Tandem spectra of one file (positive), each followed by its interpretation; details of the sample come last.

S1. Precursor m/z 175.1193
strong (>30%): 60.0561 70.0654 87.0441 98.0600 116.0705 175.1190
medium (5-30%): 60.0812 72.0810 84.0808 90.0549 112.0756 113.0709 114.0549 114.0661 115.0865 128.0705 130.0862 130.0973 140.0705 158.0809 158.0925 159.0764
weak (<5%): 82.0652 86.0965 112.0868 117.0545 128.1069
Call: Ion formula C6H15N4O2+; adduct and structure open. Class: Carboxylic acids and derivatives. May be an in-source fragment. Observed at 0.3 min.
Peak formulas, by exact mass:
  175.1190 precursor
  158.0925 C6H12N3O2+
  130.0973 C5H12N3O+
  116.0705 C5H10NO2+
  115.0865 C5H11N2O+
  114.0661 C4H8N3O+
  114.0549 C5H8NO2+
  113.0709 C5H9N2O+
  112.0868 C5H10N3+
  98.0600 C5H8NO+
  90.0549 C3H8NO2+
  87.0441 C4H7O2+
  86.0965 C5H12N+
  84.0808 C5H10N+
  82.0652 C5H8N+
  72.0810 C4H10N+
  70.0654 C4H8N+
  60.0812 C3H10N+

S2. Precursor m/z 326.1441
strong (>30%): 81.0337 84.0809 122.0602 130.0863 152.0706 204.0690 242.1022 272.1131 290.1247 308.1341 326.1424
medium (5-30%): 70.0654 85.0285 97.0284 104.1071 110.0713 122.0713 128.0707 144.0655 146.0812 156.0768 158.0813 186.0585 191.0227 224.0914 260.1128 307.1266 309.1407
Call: Ion C12H24NO9+, likely [M+H]+ of C12H23NO9; structure open. Observed at 0.3 min.
Peak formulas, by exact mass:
  326.1424 precursor
  308.1341 C12H22NO8+
  290.1247 C12H20NO7+
  272.1131 C12H18NO6+
  260.1128 C11H18NO6+
  242.1022 C11H16NO5+
  224.0914 C11H14NO4+
  158.0813 C7H12NO3+
  152.0706 C8H10NO2+
  146.0812 C6H12NO3+
  144.0655 C6H10NO3+
  130.0863 C6H12NO2+
  128.0707 C6H10NO2+
  122.0602 C7H8NO+
  104.1071 C5H14NO+
  97.0284 C5H5O2+
  85.0285 C4H5O2+
  84.0809 C5H10N+
  81.0337 C5H5O+
  70.0654 C4H8N+

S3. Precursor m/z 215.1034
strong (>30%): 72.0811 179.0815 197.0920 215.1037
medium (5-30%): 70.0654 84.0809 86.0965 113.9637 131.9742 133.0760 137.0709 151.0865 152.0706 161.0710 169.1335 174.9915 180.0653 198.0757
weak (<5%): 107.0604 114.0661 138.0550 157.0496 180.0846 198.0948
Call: Ion C9H15N2O4+, likely [M+H]+ of C9H14N2O4; structure open. Observed at 0.4 min.
Peak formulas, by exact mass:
  215.1037 precursor
  198.0757 C9H12NO4+
  197.0920 C9H13N2O3+
  180.0653 C9H10NO3+
  179.0815 C9H11N2O2+
  161.0710 C9H9N2O+
  157.0496 C7H9O4+
  152.0706 C8H10NO2+
  151.0865 C8H11N2O+
  138.0550 C7H8NO2+
  137.0709 C7H9N2O+
  133.0760 C8H9N2+
  107.0604 C6H7N2+
  86.0965 C5H12N+
  84.0809 C5H10N+
  72.0811 C4H10N+
  70.0654 C4H8N+

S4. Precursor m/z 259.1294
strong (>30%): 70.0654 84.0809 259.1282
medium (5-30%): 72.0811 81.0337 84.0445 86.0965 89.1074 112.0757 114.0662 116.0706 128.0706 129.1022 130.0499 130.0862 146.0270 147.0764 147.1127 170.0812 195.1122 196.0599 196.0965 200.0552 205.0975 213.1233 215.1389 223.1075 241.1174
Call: Ion C11H19N2O5+, likely [M+H]+ of C11H18N2O5; structure open. Class: Carboxylic acids and derivatives. Observed at 0.4 min.
Peak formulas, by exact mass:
  259.1282 precursor
  241.1174 C11H17N2O4+
  223.1075 C11H15N2O3+
  215.1389 C10H19N2O3+
  213.1233 C10H17N2O3+
  205.0975 C11H13N2O2+
  200.0552 C8H10NO5+
  196.0965 C10H14NO3+
  196.0599 C9H10NO4+
  195.1122 C10H15N2O2+
  170.0812 C8H12NO3+
  147.1127 C6H15N2O2+
  147.0764 C5H11N2O3+
  130.0862 C6H12NO2+
  130.0499 C5H8NO3+
  129.1022 C6H13N2O+
  128.0706 C6H10NO2+
  116.0706 C5H10NO2+
  112.0757 C6H10NO+
  89.1074 C4H13N2+
  86.0965 C5H12N+
  84.0809 C5H10N+
  84.0445 C4H6NO+
  81.0337 C5H5O+
  72.0811 C4H10N+
  70.0654 C4H8N+

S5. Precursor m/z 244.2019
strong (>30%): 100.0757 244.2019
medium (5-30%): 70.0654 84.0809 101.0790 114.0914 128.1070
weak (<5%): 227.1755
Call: Ion C12H26N3O2+, likely [M+H]+ of C12H25N3O2; structure open. Observed at 0.4 min.
Structure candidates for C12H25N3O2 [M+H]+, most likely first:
  CCC(=O)NCCCCNCCCNC(C)=O (in silico), p=17%
  CCC(=O)NCCCNCCCCNC(C)=O (in silico), p=4%
  something else, p=79%
Peak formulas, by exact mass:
  244.2019 precursor
  227.1755 C12H23N2O2+
  128.1070 C7H14NO+
  114.0914 C6H12NO+
  100.0757 C5H10NO+
  84.0809 C5H10N+
  70.0654 C4H8N+

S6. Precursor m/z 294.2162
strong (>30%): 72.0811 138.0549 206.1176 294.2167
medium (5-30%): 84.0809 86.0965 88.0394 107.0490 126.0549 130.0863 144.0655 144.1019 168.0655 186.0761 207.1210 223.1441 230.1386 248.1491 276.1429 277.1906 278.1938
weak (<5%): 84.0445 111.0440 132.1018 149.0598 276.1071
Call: Ion C16H28N3O2+, likely [M+H]+ of C16H27N3O2; structure open. Observed at 0.4 min.
Structure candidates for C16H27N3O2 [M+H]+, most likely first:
  NCCCCNCCCNC(=O)CCc1ccc(O)cc1 (in silico), p=17%
  NCCCNCCCCNC(=O)CCc1ccc(O)cc1 (in silico), p=5%
  something else, p=78%
Peak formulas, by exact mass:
  294.2167 precursor
  277.1906 C16H25N2O2+
  223.1441 C12H19N2O2+
  206.1176 C12H16NO2+
  149.0598 C9H9O2+
  144.1019 C7H14NO2+
  138.0549 C7H8NO2+
  132.1018 C6H14NO2+
  130.0863 C6H12NO2+
  126.0549 C6H8NO2+
  111.0440 C6H7O2+
  107.0490 C7H7O+
  88.0394 C3H6NO2+
  86.0965 C5H12N+
  84.0809 C5H10N+
  84.0445 C4H6NO+
  72.0811 C4H10N+

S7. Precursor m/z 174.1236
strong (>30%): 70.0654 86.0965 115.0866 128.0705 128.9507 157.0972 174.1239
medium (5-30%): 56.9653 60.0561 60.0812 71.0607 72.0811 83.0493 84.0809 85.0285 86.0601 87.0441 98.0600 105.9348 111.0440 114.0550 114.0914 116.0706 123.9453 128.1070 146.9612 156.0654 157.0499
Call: Ion C7H16N3O2+, likely [M+H]+ of C7H15N3O2; structure open. Observed at 0.4 min.
Peak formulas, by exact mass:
  174.1239 precursor
  157.0972 C7H13N2O2+
  128.0705 C6H10NO2+
  116.0706 C5H10NO2+
  115.0866 C5H11N2O+
  114.0914 C6H12NO+
  114.0550 C5H8NO2+
  98.0600 C5H8NO+
  87.0441 C4H7O2+
  86.0965 C5H12N+
  86.0601 C4H8NO+
  85.0285 C4H5O2+
  84.0809 C5H10N+
  83.0493 C5H7O+
  72.0811 C4H10N+
  71.0607 C3H7N2+
  70.0654 C4H8N+
  60.0812 C3H10N+

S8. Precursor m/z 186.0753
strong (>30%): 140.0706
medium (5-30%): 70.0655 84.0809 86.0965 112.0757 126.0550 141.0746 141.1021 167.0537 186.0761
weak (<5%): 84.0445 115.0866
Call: Ion formula C8H12NO4+; adduct and structure open. Observed at 0.4 min.
Structure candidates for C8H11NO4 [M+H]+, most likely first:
  1-(2-oxopropanoyl)pyrrolidine-2-carboxylic acid, CC(=O)C(=O)N1CCCC1C(=O)O, p=23%
  something else, p=77%
Peak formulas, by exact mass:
  186.0761 precursor
  140.0706 C7H10NO2+
  126.0550 C6H8NO2+
  112.0757 C6H10NO+
  86.0965 C5H12N+
  84.0809 C5H10N+
  84.0445 C4H6NO+
  70.0655 C4H8N+

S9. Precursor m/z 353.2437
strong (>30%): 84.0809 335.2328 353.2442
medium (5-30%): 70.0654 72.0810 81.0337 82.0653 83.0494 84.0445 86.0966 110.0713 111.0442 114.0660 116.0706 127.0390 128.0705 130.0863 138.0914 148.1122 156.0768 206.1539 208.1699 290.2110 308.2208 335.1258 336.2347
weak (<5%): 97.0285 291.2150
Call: Ion C19H33N2O4+, likely [M+H]+ of C19H32N2O4; structure open. Observed at 0.4 min.
Peak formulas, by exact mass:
  353.2442 precursor
  335.2328 C19H31N2O3+
  308.2208 C18H30NO3+
  290.2110 C18H28NO2+
  208.1699 C13H22NO+
  206.1539 C13H20NO+
  148.1122 C10H14N+
  138.0914 C8H12NO+
  130.0863 C6H12NO2+
  128.0705 C6H10NO2+
  127.0390 C6H7O3+
  116.0706 C5H10NO2+
  111.0442 C6H7O2+
  97.0285 C5H5O2+
  86.0966 C5H12N+
  84.0809 C5H10N+
  84.0445 C4H6NO+
  83.0494 C5H7O+
  82.0653 C5H8N+
  81.0337 C5H5O+
  72.0810 C4H10N+
  70.0654 C4H8N+

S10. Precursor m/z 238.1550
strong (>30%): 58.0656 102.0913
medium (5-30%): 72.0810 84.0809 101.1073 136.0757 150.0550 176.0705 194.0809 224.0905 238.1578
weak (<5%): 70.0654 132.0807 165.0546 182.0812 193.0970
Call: Ion formula C12H20N3O2+; adduct and structure open. Observed at 0.5 min.
Peak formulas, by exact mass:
  238.1578 precursor
  193.0970 C10H13N2O2+
  150.0550 C8H8NO2+
  136.0757 C8H10NO+
  132.0807 C9H10N+
  102.0913 C5H12NO+
  101.1073 C5H13N2+
  84.0809 C5H10N+
  72.0810 C4H10N+
  70.0654 C4H8N+
  58.0656 C3H8N+

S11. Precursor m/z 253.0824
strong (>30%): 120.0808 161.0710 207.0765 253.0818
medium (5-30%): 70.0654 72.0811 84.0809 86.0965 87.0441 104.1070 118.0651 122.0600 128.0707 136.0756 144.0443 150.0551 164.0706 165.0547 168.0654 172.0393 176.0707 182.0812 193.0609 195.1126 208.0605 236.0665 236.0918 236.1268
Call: Ion C11H13N2O5+, likely [M+H]+ of C11H12N2O5; structure open. Observed at 0.5 min.
Peak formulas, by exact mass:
  253.0818 precursor
  208.0605 C10H10NO4+
  207.0765 C10H11N2O3+
  193.0609 C9H9N2O3+
  182.0812 C9H12NO3+
  176.0707 C10H10NO2+
  172.0393 C10H6NO2+
  168.0654 C8H10NO3+
  165.0547 C9H9O3+
  164.0706 C9H10NO2+
  161.0710 C9H9N2O+
  150.0551 C8H8NO2+
  144.0443 C9H6NO+
  136.0756 C8H10NO+
  128.0707 C6H10NO2+
  122.0600 C7H8NO+
  120.0808 C8H10N+
  118.0651 C8H8N+
  87.0441 C4H7O2+
  84.0809 C5H10N+
  70.0654 C4H8N+

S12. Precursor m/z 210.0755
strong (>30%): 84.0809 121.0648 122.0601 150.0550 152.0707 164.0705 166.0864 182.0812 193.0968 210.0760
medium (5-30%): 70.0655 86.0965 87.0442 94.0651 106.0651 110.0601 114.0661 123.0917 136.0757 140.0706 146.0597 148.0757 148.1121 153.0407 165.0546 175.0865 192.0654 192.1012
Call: Ion C10H12NO4+, likely [M+H]+ of C10H11NO4; structure open. Observed at 0.5 min.
Peak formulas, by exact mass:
  210.0760 precursor
  192.0654 C10H10NO3+
  182.0812 C9H12NO3+
  166.0864 C9H12NO2+
  165.0546 C9H9O3+
  164.0705 C9H10NO2+
  152.0707 C8H10NO2+
  150.0550 C8H8NO2+
  148.0757 C9H10NO+
  146.0597 C9H8NO+
  140.0706 C7H10NO2+
  136.0757 C8H10NO+
  122.0601 C7H8NO+
  121.0648 C8H9O+
  110.0601 C6H8NO+
  106.0651 C7H8N+
  94.0651 C6H8N+
  87.0442 C4H7O2+
  70.0655 C4H8N+

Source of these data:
Organism: Mus musculus
Acquired on: Q Exactive
Study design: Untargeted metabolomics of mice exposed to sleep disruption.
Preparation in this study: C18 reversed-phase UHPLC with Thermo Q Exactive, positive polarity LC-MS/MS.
Strain: C57BL/6N
Treatment: sleep disruption (group not specified)
Method: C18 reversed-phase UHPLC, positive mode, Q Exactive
Title: ONR MouseStudy
Keywords: Sleep disruption
